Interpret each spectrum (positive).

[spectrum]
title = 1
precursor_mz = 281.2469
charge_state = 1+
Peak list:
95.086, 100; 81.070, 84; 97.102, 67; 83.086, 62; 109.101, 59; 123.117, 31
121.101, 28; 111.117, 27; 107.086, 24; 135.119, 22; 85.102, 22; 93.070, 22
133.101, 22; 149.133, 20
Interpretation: Composition C18H33O2+; not identified further. Class: Fatty Acyls. (p = 1.00). It comes off at 333 s.
Fragment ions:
- 81.070: C6H9+
- 83.086: C6H11+
- 85.102: C6H13+
- 93.070: C7H9+
- 95.086: C7H11+
- 97.102: C7H13+
- 107.086: C8H11+
- 109.101: C8H13+
- 111.117: C8H15+
- 121.101: C9H13+
- 123.117: C9H15+
- 133.101: C10H13+
- 149.133: C11H17+

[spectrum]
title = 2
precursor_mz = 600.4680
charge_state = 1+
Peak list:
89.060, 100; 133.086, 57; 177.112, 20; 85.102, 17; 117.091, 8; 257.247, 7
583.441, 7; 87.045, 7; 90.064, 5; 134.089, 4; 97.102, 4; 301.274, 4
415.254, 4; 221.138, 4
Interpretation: C30H66NO10+; most likely C30H62O10 as [M+NH4]+. No structure assigned. Class: Organooxygen compounds. (p = 0.96). It comes off at 331 s.
Fragment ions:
- 85.102: C6H13+
- 87.045: C4H7O2+
- 89.060: C4H9O2+
- 97.102: C7H13+
- 117.091: C6H13O2+
- 133.086: C6H13O3+
- 177.112: C8H17O4+
- 257.247: C16H33O2+
- 583.441: C30H63O10+ (loss of NH3)
Chance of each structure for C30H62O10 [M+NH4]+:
- CCCCCCCCCCOCC(C)OCC(C)OCCOCCOCCOCCOCCOCCOCCO: 51%
- Polidocanol, CCCCCCCCCCCCOCCOCCOCCOCCOCCOCCOCCOCCOCCO: 3%
- not listed: 46%

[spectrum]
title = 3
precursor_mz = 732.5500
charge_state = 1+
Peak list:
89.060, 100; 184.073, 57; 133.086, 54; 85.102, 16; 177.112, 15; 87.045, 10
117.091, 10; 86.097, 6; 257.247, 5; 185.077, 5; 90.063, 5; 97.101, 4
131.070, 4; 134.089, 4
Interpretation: PC 32:1, C40H78NO8P, [M+H]+; phosphatidylcholine by its class-specific fragments. It comes off at 328 s.
Fragment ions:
- 85.102: C6H13+
- 86.097: C5H12N+
- 87.045: C4H7O2+
- 97.101: C7H13+
- 117.091: C6H13O2+
- 184.073: C5H15NO4P+
- 257.247: C16H33O2+

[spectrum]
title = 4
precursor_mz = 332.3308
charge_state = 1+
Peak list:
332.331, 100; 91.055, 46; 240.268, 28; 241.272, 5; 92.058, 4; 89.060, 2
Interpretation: Benzyl-dimethyl-tetradecylammonium, CCCCCCCCCCCCCC[N+](C)(C)Cc1ccccc1 or a close isomer (C23H42N, [M]+). Class: Benzene and substituted derivatives. (p = 0.94). It comes off at 331 s.
Fragment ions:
- 91.055: C7H7+
- 240.268: C16H34N+ (loss of C7H8)
- 332.331: precursor
Chance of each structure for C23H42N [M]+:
- Benzyl-dimethyl-tetradecylammonium, CCCCCCCCCCCCCC[N+](C)(C)Cc1ccccc1: 94%
- not listed: 6%

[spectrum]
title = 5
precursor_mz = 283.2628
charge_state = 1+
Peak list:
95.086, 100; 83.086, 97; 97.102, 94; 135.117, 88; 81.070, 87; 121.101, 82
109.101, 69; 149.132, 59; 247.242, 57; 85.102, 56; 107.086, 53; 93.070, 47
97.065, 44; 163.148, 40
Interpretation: Composition C18H35O2+; not identified further. May be an in-source fragment. (p = 1.00). It comes off at 326 s.
Fragment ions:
- 81.070: C6H9+
- 83.086: C6H11+
- 85.102: C6H13+
- 93.070: C7H9+
- 95.086: C7H11+
- 97.065: C6H9O+
- 97.102: C7H13+
- 107.086: C8H11+
- 109.101: C8H13+
- 121.101: C9H13+
- 135.117: C10H15+
- 149.132: C11H17+
- 247.242: C18H31+ (loss of 2 H2O)

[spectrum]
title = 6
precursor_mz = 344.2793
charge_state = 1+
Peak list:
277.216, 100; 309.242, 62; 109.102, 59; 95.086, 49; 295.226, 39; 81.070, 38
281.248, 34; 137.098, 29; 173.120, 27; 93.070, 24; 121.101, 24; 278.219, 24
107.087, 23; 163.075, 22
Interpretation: Composition C19H38NO4+; not identified further. Class: Fatty Acyls. (p = 1.00). It comes off at 322 s.
Fragment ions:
- 81.070: C6H9+
- 93.070: C7H9+
- 95.086: C7H11+
- 109.102: C8H13+
- 121.101: C9H13+
- 163.075: C10H11O2+
- 173.120: C12H15N+•
- 277.216: C18H29O2+ (loss of CH9NO2)
- 281.248: C18H33O2+ (loss of CH5NO2)
- 295.226: C18H31O3+ (loss of CH7NO)
- 309.242: C19H33O3+ (loss of H2O + NH3)

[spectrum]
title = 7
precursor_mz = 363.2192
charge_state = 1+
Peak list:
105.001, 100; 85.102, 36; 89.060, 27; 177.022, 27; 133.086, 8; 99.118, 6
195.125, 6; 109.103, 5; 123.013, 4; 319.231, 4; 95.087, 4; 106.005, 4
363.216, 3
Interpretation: C18H35O5S+; most likely C18H34O5S as [M+H]+. No structure assigned. Class: Carboxylic acids and derivatives. (p = 0.94). It comes off at 322 s.
Fragment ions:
- 85.102: C6H13+
- 105.001: C3H5O2S+
- 177.022: C6H9O4S+
- 319.231: C17H35O3S+ (loss of CO2)
Chance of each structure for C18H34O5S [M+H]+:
- CCCCCCCCCCCCOC(=O)CCS(=O)CCC(=O)O (in silico): 12%
- not listed: 88%

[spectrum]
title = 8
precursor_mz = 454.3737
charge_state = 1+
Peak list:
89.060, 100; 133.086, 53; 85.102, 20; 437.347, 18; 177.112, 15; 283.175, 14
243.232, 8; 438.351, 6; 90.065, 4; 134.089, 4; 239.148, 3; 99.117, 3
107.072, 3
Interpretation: C23H52NO7+; most likely C23H48O7 as [M+NH4]+. No structure assigned. Class: Organooxygen compounds. (p = 0.93). It comes off at 324 s.
Fragment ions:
- 85.102: C6H13+
- 89.060: C4H9O2+
- 133.086: C6H13O3+
- 177.112: C8H17O4+
- 283.175: C12H27O7+
- 437.347: C23H49O7+ (loss of NH3)
Chance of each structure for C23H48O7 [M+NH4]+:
- CCCCCCCCCCCOCCOCCOCCOCCOCCOCCO: 13%
- CCCCCCCCCC(C)OCCOCCOCCOCCOCCOCCO (in silico): 11%
- CCCCCCC(CCCC)OCCOCCOCCOCCOCCOCCO: 3%
- CCCCCCCCC(CC)OCCOCCOCCOCCOCCOCCO (in silico): 3%
- not listed: 70%

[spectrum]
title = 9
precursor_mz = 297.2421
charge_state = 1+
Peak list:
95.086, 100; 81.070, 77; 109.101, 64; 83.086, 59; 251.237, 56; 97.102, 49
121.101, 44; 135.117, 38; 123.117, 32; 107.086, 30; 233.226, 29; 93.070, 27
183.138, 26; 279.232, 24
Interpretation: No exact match. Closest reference: bempedoic acid, CC(C)(CCCCCC(O)CCCCCC(C)(C)C(=O)O)C(=O)O ([M+H-2H2O]+ 309.2424), shifted by -12.0000 (-C). That gives C18H33O3+. Treat the relationship as a lead only. It comes off at 328 s.
Fragment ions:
- 81.070: C6H9+
- 83.086: C6H11+
- 93.070: C7H9+
- 95.086: C7H11+
- 97.102: C7H13+
- 107.086: C8H11+
- 109.101: C8H13+
- 121.101: C9H13+
- 123.117: C9H15+
- 135.117: C10H15+
- 233.226: C17H29+ (loss of CH2O2 + H2O)
- 279.232: C18H31O2+ (loss of H2O)

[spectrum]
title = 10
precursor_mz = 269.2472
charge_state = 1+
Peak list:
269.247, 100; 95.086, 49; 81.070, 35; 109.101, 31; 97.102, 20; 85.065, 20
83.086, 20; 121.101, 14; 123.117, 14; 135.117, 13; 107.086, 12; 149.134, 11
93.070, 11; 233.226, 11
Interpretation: C17H33O2+; most likely C17H32O2 as [M+H]+. No structure assigned. (p = 0.82). It comes off at 333 s.
Fragment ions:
- 81.070: C6H9+
- 83.086: C6H11+
- 85.065: C5H9O+
- 93.070: C7H9+
- 95.086: C7H11+
- 97.102: C7H13+
- 107.086: C8H11+
- 109.101: C8H13+
- 121.101: C9H13+
- 123.117: C9H15+
- 135.117: C10H15+
- 269.247: precursor

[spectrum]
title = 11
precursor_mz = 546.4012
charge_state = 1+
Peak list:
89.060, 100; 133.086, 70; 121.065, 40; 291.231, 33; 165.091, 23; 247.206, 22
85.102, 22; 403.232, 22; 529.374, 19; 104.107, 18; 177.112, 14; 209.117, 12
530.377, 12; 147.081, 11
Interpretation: Composition C29H56NO8+; not identified further. Class: Benzene and substituted derivatives. (p = 1.00). It comes off at 328 s.
Fragment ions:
- 85.102: C6H13+
- 121.065: C8H9O+
- 147.081: C10H11O+
- 165.091: C10H13O2+
- 209.117: C12H17O3+
- 247.206: C17H27O+
- 291.231: C19H31O2+
- 529.374: C29H53O8+ (loss of NH3)

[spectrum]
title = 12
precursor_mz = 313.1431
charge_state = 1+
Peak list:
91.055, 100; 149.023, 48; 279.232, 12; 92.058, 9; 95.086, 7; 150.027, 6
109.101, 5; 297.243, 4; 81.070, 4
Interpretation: Benzyl butyl phthalate, CCCCOC(=O)c1ccccc1C(=O)OCc1ccccc1 or a close isomer (C19H20O4, [M+H]+). Class: Benzene and substituted derivatives. (p = 0.90). It comes off at 324 s.
Fragment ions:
- 91.055: C7H7+
- 95.086: C7H11+
- 109.101: C8H13+
- 149.023: C8H5O3+
Chance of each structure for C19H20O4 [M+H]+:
- Benzyl butyl phthalate, CCCCOC(=O)c1ccccc1C(=O)OCc1ccccc1: 90%
- not listed: 10%

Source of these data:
Source: Zea mays
Acquired on: Q-Exactive
Study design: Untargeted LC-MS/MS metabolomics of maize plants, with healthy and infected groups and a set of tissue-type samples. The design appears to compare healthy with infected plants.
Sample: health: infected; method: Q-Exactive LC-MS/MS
Study: 3D-Maize I
Repository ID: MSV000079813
